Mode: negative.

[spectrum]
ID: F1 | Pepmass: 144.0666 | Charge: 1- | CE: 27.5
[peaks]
- 69.0344=6% (C4H5O- loss of C2H5NO2)
- 71.0138=1% (C3H3O2- loss of C3H7NO)
- 72.0091=2% (C2H2NO2- loss of C4H8O)
- 80.0506=2% (C5H6N- loss of CH2O2 + H2O)
- 87.0087=1% (C3H3O3- loss of C3H7N)
- 88.0402=1% (C3H6NO2- loss of C3H4O)
- 98.0611=13% (C5H8NO- loss of CH2O2)
- 100.0768=4% (C5H10NO- loss of CO2)
- 125.0244=2%
- 126.0559=3% (C6H8NO2- loss of H2O)
- 142.0508=3%
- 144.0666=100% (C6H10NO3- precursor)
ID: Ion formula C6H10NO3-; adduct and structure open. Likely class: Carboxylic acids and derivatives.

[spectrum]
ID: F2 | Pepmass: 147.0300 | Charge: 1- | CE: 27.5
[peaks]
- 57.0345=31% (C3H5O- loss of C2H2O4)
- 59.0136=5% (C2H3O2- loss of C3H4O3)
- 71.0138=13%
- 71.0501=8%
- 72.9931=53%
- 73.0295=8%
- 85.0295=100% (C4H5O2- loss of CH2O3)
- 86.0330=3%
- 87.0088=27% (C3H3O3- loss of C2H4O2)
- 101.0244=6% (C4H5O3- loss of CH2O2)
- 101.0606=5%
- 103.0402=9% (C4H7O3- loss of CO2)
- 129.0194=19% (C5H5O4- loss of H2O)
- 147.0298=23% (C5H7O5- precursor)
ID: Tentative: Citramalic acid (C5H8O5, [M-H]-), CC(O)(CC(=O)O)C(=O)O, or a close isomer.

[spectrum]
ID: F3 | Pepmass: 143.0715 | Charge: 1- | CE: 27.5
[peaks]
- 53.0031=4%
- 57.0345=5% (C3H5O- loss of C4H6O2)
- 59.0137=4%
- 69.0344=20% (C4H5O- loss of C3H6O2)
- 71.0139=14% (C3H3O2- loss of C4H8O)
- 71.0502=8% (C4H7O- loss of C3H4O2)
- 72.0089=5%
- 81.0345=8% (C5H5O- loss of C2H6O2)
- 83.0502=22% (C5H7O- loss of C2H4O2)
- 96.9930=6%
- 97.0659=31% (C6H9O- loss of CH2O2)
- 98.0612=22%
- 99.0451=6% (C5H7O2- loss of C2H4O)
- 99.0816=100% (C6H11O- loss of CO2)
- 100.0850=7%
- 112.9882=4%
- 124.9877=9%
- 125.0244=8%
- 125.0607=17% (C7H9O2- loss of H2O)
- 126.0562=5%
- 143.0715=16% (C7H11O3- precursor)
ID: Ion formula C7H11O3-; adduct and structure open.

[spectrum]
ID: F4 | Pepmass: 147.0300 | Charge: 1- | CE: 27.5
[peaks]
- 57.0345=22% (C3H5O- loss of C2H2O4)
- 72.9930=45%
- 73.0294=9%
- 85.0295=100% (C4H5O2- loss of CH2O3)
- 86.0328=5%
- 87.0088=38% (C3H3O3- loss of C2H4O2)
- 101.0244=3% (C4H5O3- loss of CH2O2)
- 103.0400=9% (C4H7O3- loss of CO2)
- 129.0194=21% (C5H5O4- loss of H2O)
- 147.0299=27% (C5H7O5- precursor)
ID: [M-H]- of C5H8O5. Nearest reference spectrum Citramalic acid, C(=O)(O)C(C)(O)CC(=O)O; the fit is partial, so an isomer is as likely.

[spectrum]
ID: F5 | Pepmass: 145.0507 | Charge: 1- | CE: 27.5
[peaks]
- 83.0503=3%
- 101.0608=100% (C5H9O2- loss of CO2)
- 102.0567=5%
- 102.0631=5%
- 117.0345=5%
- 127.0402=6% (C6H7O3- loss of H2O)
- 145.0506=14% (C6H9O4- precursor)
ID: Ion formula C6H9O4-; adduct and structure open. Likely class: Fatty Acyls.

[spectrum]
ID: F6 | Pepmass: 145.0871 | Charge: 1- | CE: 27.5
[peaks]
- 97.0658=4%
- 99.0816=100% (C6H11O- loss of CH2O2)
- 100.0849=4%
- 145.0871=31% (C7H13O3- precursor)
ID: Ion formula C7H13O3-; adduct and structure open.

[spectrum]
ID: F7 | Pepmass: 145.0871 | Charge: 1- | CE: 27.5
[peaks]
- 99.0815=100% (C6H11O- loss of CH2O2)
- 100.0850=4%
- 145.0870=31% (C7H13O3- precursor)
ID: Ion formula C7H13O3-; adduct and structure open.

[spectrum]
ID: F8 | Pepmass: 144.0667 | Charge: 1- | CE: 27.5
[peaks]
- 55.0189=1% (C3H3O- loss of C3H7NO2)
- 69.0346=7% (C4H5O- loss of C2H5NO2)
- 71.8837=1%
- 72.0092=1% (C2H2NO2- loss of C4H8O)
- 80.0507=2% (C5H6N- loss of CH2O2 + H2O)
- 85.0580=1%
- 87.0080=1% (C3H3O3- loss of C3H7N)
- 88.0406=1% (C3H6NO2- loss of C3H4O)
- 98.0612=14% (C5H8NO- loss of CH2O2)
- 99.0081=1% (C4H3O3- loss of C2H7N)
- 100.0770=2% (C5H10NO- loss of CO2)
- 125.0245=2%
- 126.0564=3% (C6H8NO2- loss of H2O)
- 142.0510=4%
- 144.0667=100% (C6H10NO3- precursor)
ID: Ion formula C6H10NO3-; adduct and structure open.

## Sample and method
Species named by the depositors: Saraca dives
Acquired on: Q Exactive
Project: Reference metabolome of Saraca dives, several tissues, redundant spectra removed
